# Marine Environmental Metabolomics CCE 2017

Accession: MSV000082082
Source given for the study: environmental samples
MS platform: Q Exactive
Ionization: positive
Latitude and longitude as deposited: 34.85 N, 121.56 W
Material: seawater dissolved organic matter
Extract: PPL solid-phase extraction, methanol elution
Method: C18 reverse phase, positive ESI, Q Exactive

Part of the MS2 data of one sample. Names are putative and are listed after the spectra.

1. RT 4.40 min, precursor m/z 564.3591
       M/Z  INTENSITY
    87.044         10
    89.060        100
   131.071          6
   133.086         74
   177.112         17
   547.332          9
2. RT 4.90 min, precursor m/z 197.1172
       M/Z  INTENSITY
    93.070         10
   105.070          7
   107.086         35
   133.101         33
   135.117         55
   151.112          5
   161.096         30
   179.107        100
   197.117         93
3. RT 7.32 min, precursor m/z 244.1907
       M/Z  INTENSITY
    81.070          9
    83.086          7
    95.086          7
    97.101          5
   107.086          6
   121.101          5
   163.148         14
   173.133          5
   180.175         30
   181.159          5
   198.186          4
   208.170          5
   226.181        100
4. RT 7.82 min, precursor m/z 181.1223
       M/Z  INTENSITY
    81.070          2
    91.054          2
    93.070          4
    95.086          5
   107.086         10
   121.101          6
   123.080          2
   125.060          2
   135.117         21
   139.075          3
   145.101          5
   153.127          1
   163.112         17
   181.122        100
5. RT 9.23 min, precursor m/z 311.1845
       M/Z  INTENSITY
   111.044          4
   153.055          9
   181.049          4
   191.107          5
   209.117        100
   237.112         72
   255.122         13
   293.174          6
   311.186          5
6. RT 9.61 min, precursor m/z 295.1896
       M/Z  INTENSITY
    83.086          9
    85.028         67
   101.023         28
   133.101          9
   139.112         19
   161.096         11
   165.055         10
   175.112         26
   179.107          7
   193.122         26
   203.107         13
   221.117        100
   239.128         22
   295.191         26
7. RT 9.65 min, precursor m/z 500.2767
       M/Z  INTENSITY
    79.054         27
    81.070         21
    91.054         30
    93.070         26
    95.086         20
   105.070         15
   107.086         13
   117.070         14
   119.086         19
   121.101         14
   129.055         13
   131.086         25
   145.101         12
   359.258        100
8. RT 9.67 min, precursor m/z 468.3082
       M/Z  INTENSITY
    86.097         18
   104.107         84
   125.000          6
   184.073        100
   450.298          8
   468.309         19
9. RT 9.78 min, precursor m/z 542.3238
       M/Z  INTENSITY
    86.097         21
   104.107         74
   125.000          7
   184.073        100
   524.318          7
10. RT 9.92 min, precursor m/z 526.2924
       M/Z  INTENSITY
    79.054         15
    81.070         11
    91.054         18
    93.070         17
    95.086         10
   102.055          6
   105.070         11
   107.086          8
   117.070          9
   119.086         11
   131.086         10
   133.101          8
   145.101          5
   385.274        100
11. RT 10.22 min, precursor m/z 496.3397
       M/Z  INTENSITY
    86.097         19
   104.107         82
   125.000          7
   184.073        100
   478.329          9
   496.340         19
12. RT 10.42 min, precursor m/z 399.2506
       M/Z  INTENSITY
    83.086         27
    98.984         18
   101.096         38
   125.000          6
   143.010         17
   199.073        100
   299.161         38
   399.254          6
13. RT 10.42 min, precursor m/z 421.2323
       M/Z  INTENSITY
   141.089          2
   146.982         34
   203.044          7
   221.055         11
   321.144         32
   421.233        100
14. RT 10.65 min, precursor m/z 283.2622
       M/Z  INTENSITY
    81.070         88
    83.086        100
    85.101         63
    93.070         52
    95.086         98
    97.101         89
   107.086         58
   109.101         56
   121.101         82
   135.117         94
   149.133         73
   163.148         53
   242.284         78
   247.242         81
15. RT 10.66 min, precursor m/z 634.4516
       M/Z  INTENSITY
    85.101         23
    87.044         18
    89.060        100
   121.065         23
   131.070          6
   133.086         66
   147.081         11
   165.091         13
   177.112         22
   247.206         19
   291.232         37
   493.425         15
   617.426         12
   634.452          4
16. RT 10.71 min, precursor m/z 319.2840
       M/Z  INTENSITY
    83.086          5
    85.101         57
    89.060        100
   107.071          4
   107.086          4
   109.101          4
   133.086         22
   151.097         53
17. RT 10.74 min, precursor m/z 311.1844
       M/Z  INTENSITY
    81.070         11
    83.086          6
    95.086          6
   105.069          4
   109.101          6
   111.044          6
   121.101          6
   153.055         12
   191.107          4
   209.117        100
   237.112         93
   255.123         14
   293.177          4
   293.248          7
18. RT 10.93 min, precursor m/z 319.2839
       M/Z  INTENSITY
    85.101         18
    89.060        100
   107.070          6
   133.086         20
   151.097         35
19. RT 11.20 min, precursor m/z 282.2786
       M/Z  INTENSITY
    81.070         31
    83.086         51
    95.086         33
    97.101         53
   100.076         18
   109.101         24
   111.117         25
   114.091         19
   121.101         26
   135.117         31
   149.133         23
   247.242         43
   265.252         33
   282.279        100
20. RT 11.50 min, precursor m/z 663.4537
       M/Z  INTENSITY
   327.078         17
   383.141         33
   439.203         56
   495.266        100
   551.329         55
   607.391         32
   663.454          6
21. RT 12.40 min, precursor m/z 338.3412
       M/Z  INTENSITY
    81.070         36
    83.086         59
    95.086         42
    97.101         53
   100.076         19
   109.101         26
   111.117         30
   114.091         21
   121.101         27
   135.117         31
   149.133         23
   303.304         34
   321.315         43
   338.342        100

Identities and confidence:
1 (564.3591): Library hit: dodecaethylene glycol; C24H50O13; [M+NH4]+; OCCOCCOCCOCCOCCOCCOCCOCCOCCOCCOCCOCCO. (Organic oxygen compounds > Organooxygen compounds).
Peak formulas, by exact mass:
- m/z 87.044 C4H7O2+
- m/z 89.060 C4H9O2+ from *CCOCCO
- m/z 131.071 C6H11O3+
- m/z 133.086 C6H13O3+ from *CCOCCOCCO
- m/z 177.112 C8H17O4+ from *CCOCCOCCOCCO
- m/z 547.332 C24H51O13+ loss of NH3
2 (197.1172): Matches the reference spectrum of Loliolide. Formula C11H16O3, ion [M+H]+, structure CC1(C)CC(O)CC2(C)OC(=O)C=C12. (Benzofurans).
Peak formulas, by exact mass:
- m/z 93.070 C7H9+ loss of C4H8O3
- m/z 105.070 C8H9+ loss of C3H8O3
- m/z 107.086 C8H11+ loss of C3H6O3
- m/z 133.101 C10H13+ loss of CH2O2 + H2O
- m/z 135.117 C10H15+ loss of CH2O3
- m/z 151.112 C10H15O+ loss of CH2O2
- m/z 161.096 C11H13O+ loss of 2 H2O
- m/z 179.107 C11H15O2+ loss of H2O
- m/z 197.117 C11H17O3+ (precursor)
3 (244.1907): Level 2: N-Undecanoylglycine | C13H25NO3 | [M+H]+ | CCCCCCCCCCC(=O)NCC(=O)O Branching and double-bond position are not determined by this spectrum. (Carboxylic acids and derivatives).
Peak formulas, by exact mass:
- m/z 81.070 C6H9+ loss of C7H17NO3
- m/z 83.086 C6H11+ loss of C7H15NO3
- m/z 95.086 C7H11+ loss of C6H15NO3
- m/z 97.101 C7H13+ loss of C6H13NO3
- m/z 107.086 C8H11+ loss of C5H15NO3
- m/z 121.101 C9H13+ loss of C4H13NO3
- m/z 163.148 C12H19+ loss of CH7NO3
- m/z 173.133 C13H17+ loss of H9NO3
- m/z 180.175 C12H22N+ loss of CH2O2 + H2O
- m/z 181.159 C12H21O+ loss of CH5NO2
- m/z 198.186 C12H24NO+ loss of CH2O2
- m/z 226.181 C13H24NO2+ loss of H2O
4 (181.1223): Dihydroactinidiolide, C11H16O2, [M+H]+, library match (level 2). SMILES CC1(C)CCCC2(C)OC(=O)C=C12. Compound class: Organoheterocyclic compounds / Benzofurans.
Peak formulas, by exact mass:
- m/z 81.070 C6H9+ loss of C5H8O2
- m/z 91.054 C7H7+ loss of C4H10O2
- m/z 93.070 C7H9+ loss of C4H8O2
- m/z 95.086 C7H11+ loss of C4H6O2
- m/z 107.086 C8H11+ loss of C3H6O2
- m/z 121.101 C9H13+ loss of C2H4O2
- m/z 123.080 C8H11O+ loss of C3H6O
- m/z 125.060 C7H9O2+ loss of C4H8
- m/z 135.117 C10H15+ loss of CH2O2
- m/z 139.075 C8H11O2+ loss of C3H6
- m/z 145.101 C11H13+ loss of 2 H2O
- m/z 153.127 C10H17O+ loss of CO
- m/z 163.112 C11H15O+ loss of H2O
- m/z 181.122 C11H17O2+ (precursor)
5 (311.1845): C18H26NO2, seen as [M+Na]+. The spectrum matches pranolium, c1ccc2c(OCC(O)C[N+](C)(C)C(C)C)cccc2c1 (MSI level 2). Compound class: Benzenoids > Naphthalenes.
Peak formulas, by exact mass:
- m/z 111.044 C6H7O2+
- m/z 191.107 C12H15O2+ loss of C6H11NNa
- m/z 209.117 C13H16NNa+•
- m/z 237.112 C14H16NNaO+•
- m/z 255.122 C14H18NNaO2+•
- m/z 311.186 C18H26NNaO2+ (precursor)
6 (295.1896): Level 2: 6-Gingerol | C17H26O4 | [M+H]+ | CCCCCC(O)CC(=O)CCc1ccc(O)c(OC)c1. Class: Benzenoids / Phenols.
Peak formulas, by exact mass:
- m/z 85.028 C4H5O2+
- m/z 101.023 C4H5O3+ loss of C13H22O
- m/z 139.112 C9H15O+ loss of C8H12O3
- m/z 165.055 C9H9O3+ loss of C8H18O
- m/z 175.112 C12H15O+ loss of C5H12O3
- m/z 179.107 C11H15O2+ loss of C6H12O2
- m/z 193.122 C12H17O2+ loss of C5H10O2
- m/z 221.117 C13H17O3+ loss of C4H10O
- m/z 239.128 C13H19O4+ from *CC(O)CC(=O)CCc1ccc(O)c(OC)c1
- m/z 295.191 C17H27O4+ (precursor)
7 (500.2767): Level 3: LPE 20:5 | C25H42NO7P | [M+H]+.
Peak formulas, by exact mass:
- m/z 79.054 C6H7+
- m/z 81.070 C6H9+
- m/z 91.054 C7H7+
- m/z 93.070 C7H9+
- m/z 95.086 C7H11+
- m/z 105.070 C8H9+
- m/z 107.086 C8H11+
- m/z 117.070 C9H9+
- m/z 119.086 C9H11+
- m/z 121.101 C9H13+
- m/z 129.055 C6H9O3+
- m/z 131.086 C10H11+
- m/z 145.101 C11H13+
- m/z 359.258 C23H35O3+ loss of C2H8NO4P
8 (468.3082): [M+H]+ of LPC 14:0, C22H46NO7P (rule-based lipid annotation).
Peak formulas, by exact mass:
- m/z 86.097 C5H12N+
- m/z 104.107 C5H14NO+
- m/z 125.000 C2H6O4P+
- m/z 184.073 C5H15NO4P+
- m/z 450.298 C22H45NO6P+ loss of H2O
- m/z 468.309 C22H47NO7P+ (precursor)
9 (542.3238): [M+H]+ of LPC 20:5, C28H48NO7P (rule-based lipid annotation).
Peak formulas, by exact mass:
- m/z 86.097 C5H12N+
- m/z 104.107 C5H14NO+
- m/z 125.000 C2H6O4P+
- m/z 184.073 C5H15NO4P+
10 (526.2924): Fragments are those of a lysophosphatidylethanolamine. Mass fits LPE 22:6, C27H44NO7P, as [M+H]+.
Peak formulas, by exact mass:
- m/z 79.054 C6H7+
- m/z 81.070 C6H9+
- m/z 91.054 C7H7+
- m/z 93.070 C7H9+
- m/z 95.086 C7H11+
- m/z 102.055 C4H8NO2+
- m/z 105.070 C8H9+
- m/z 107.086 C8H11+
- m/z 117.070 C9H9+
- m/z 119.086 C9H11+
- m/z 131.086 C10H11+
- m/z 133.101 C10H13+
- m/z 145.101 C11H13+
- m/z 385.274 C25H37O3+ loss of C2H8NO4P
11 (496.3397): lysophosphatidylcholine; LPC 16:0; C24H50NO7P; [M+H]+.
Peak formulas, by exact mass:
- m/z 86.097 C5H12N+
- m/z 104.107 C5H14NO+
- m/z 125.000 C2H6O4P+
- m/z 184.073 C5H15NO4P+
- m/z 478.329 C24H49NO6P+ loss of H2O
- m/z 496.340 C24H51NO7P+ (precursor)
12 (399.2506): [M+H]+ of Tri(butoxyethyl)phosphate (C18H39O7P); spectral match. CCCCOCCOP(=O)(OCCOCCCC)OCCOCCCC. (Organic phosphoric acids and derivatives).
Peak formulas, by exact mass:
- m/z 83.086 C6H11+
- m/z 98.984 H4O4P+
- m/z 101.096 C6H13O+ from *CCOCCCC
- m/z 125.000 C2H6O4P+
- m/z 143.010 C2H8O5P+
- m/z 199.073 C6H16O5P+
- m/z 299.161 C12H28O6P+ from *OP(=O)(OCCOCCCC)OCCOCCCC
- m/z 399.254 C18H40O7P+ (precursor)
13 (421.2323): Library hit: Tri(butoxyethyl)phosphate; C18H39O7P; [M+Na]+; CCCCOCCOP(=O)(OCCOCCCC)OCCOCCCC. Belongs to Organic acids and derivatives / Organic phosphoric acids and derivatives.
Peak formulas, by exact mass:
- m/z 141.089 C6H14NaO2+
- m/z 146.982 C2H5NaO4P+
- m/z 203.044 C6H13NaO4P+
- m/z 221.055 C6H15NaO5P+
- m/z 321.144 C12H27NaO6P+ loss of C6H12O
- m/z 421.233 C18H39NaO7P+ (precursor)
14 (283.2622): C18H34O2, [M+H]+: FA 18:1 or an isomer (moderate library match). Compound class: fatty acid.
Peak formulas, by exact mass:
- m/z 81.070 C6H9+
- m/z 83.086 C6H11+
- m/z 85.101 C6H13+ loss of C12H22O2
- m/z 93.070 C7H9+ loss of C11H26O2
- m/z 95.086 C7H11+ loss of C11H24O2
- m/z 97.101 C7H13+ loss of C11H22O2
- m/z 107.086 C8H11+ loss of C10H24O2
- m/z 109.101 C8H13+ loss of C10H22O2
- m/z 121.101 C9H13+ loss of C9H22O2
- m/z 135.117 C10H15+ loss of C8H20O2
- m/z 149.133 C11H17+ loss of C7H18O2
- m/z 247.242 C18H31+ loss of 2 H2O
15 (634.4516): [M+NH4]+ of C33H60O10. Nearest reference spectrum Nonoxynol-9, CCCCCCCCCc1ccc(OCCOCCOCCOCCOCCOCCOCCOCCOCCO)cc1; the fit is partial, so an isomer is as likely. Compound class: Phenol ethers.
Peak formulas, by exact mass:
- m/z 85.101 C6H13+
- m/z 87.044 C4H7O2+
- m/z 89.060 C4H9O2+
- m/z 121.065 C8H9O+
- m/z 131.070 C6H11O3+
- m/z 133.086 C6H13O3+
- m/z 147.081 C10H11O+
- m/z 165.091 C10H13O2+
- m/z 177.112 C8H17O4+
- m/z 247.206 C17H27O+
- m/z 291.232 C19H31O2+
- m/z 617.426 C33H61O10+ loss of NH3
- m/z 634.452 C33H64NO10+ (precursor)
16 (319.2840): Tentative: Triethylene Glycol Monododecyl Ether (C18H38O4, [M+H]+), CCCCCCCCCCCCOCCOCCOCCO, or a close isomer. The spectrum does not place double bonds or branches.
Peak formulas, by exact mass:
- m/z 85.101 C6H13+
- m/z 107.071 C4H11O3+
- m/z 151.097 C6H15O4+ loss of C12H24
17 (311.1844): Tentative: pranolium (C18H26NO2, [M+Na]+), CC(C)[N+](C)(C)CC(O)COc1cccc2ccccc12, or a close isomer. (Naphthalenes).
Peak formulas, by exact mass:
- m/z 111.044 C6H7O2+
- m/z 153.055 C9H8NNa+•
- m/z 191.107 C12H15O2+ loss of C6H11NNa
- m/z 209.117 C13H16NNa+•
- m/z 237.112 C14H16NNaO+•
- m/z 255.123 C14H18NNaO2+•
18 (319.2839): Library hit: Triethylene Glycol Monododecyl Ether; C18H38O4; [M+H]+; CCCCCCCCCCCCOCCOCCOCCO. Chain isomers are possible.
Peak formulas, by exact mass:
- m/z 85.101 C6H13+
- m/z 107.070 C4H11O3+
- m/z 151.097 C6H15O4+ loss of C12H24
19 (282.2786): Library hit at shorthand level: FA 18:1 amide | C18H35NO | [M+H]+. Belongs to fatty acid amide.
Peak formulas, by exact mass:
- m/z 81.070 C6H9+
- m/z 83.086 C6H11+ loss of C12H25NO
- m/z 95.086 C7H11+ loss of C11H25NO
- m/z 97.101 C7H13+ loss of C11H23NO
- m/z 100.076 C5H10NO+ loss of C13H26
- m/z 109.101 C8H13+ loss of C10H23NO
- m/z 111.117 C8H15+ loss of C10H21NO
- m/z 114.091 C6H12NO+ loss of C12H24
- m/z 121.101 C9H13+ loss of C9H23NO
- m/z 135.117 C10H15+ loss of C8H21NO
- m/z 149.133 C11H17+ loss of C7H19NO
- m/z 247.242 C18H31+ loss of H2O + NH3
- m/z 265.252 C18H33O+ loss of NH3
- m/z 282.279 C18H36NO+ (precursor)
20 (663.4537): C42H63O4P, seen as [M+H]+. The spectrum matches Tris(2,4-di-tert-butylphenyl)phosphate, CC(C)(C)c1ccc(OP(=O)(Oc2ccc(C(C)(C)C)cc2C(C)(C)C)Oc2ccc(C(C)(C)C)cc2C(C)(C)C)c(C(C)(C)C)c1 (MSI level 2). (Organic acids and derivatives > Organic phosphoric acids and derivatives).
Peak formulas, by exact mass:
- m/z 383.141 C22H24O4P+
- m/z 439.203 C26H32O4P+
- m/z 495.266 C30H40O4P+ loss of C12H24
- m/z 551.329 C34H48O4P+ loss of C8H16
- m/z 607.391 C38H56O4P+ loss of C4H8
- m/z 663.454 C42H64O4P+ (precursor)
21 (338.3412): Lipid FA 22:1 amide (C22H43NO, [M+H]+), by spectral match. Compound class: fatty acid amide.
Peak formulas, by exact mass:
- m/z 81.070 C6H9+
- m/z 83.086 C6H11+
- m/z 95.086 C7H11+
- m/z 97.101 C7H13+
- m/z 100.076 C5H10NO+
- m/z 109.101 C8H13+
- m/z 111.117 C8H15+
- m/z 114.091 C6H12NO+
- m/z 121.101 C9H13+
- m/z 135.117 C10H15+
- m/z 149.133 C11H17+ loss of C11H27NO
- m/z 303.304 C22H39+ loss of H2O + NH3
- m/z 321.315 C22H41O+ loss of NH3
- m/z 338.342 C22H44NO+ (precursor)
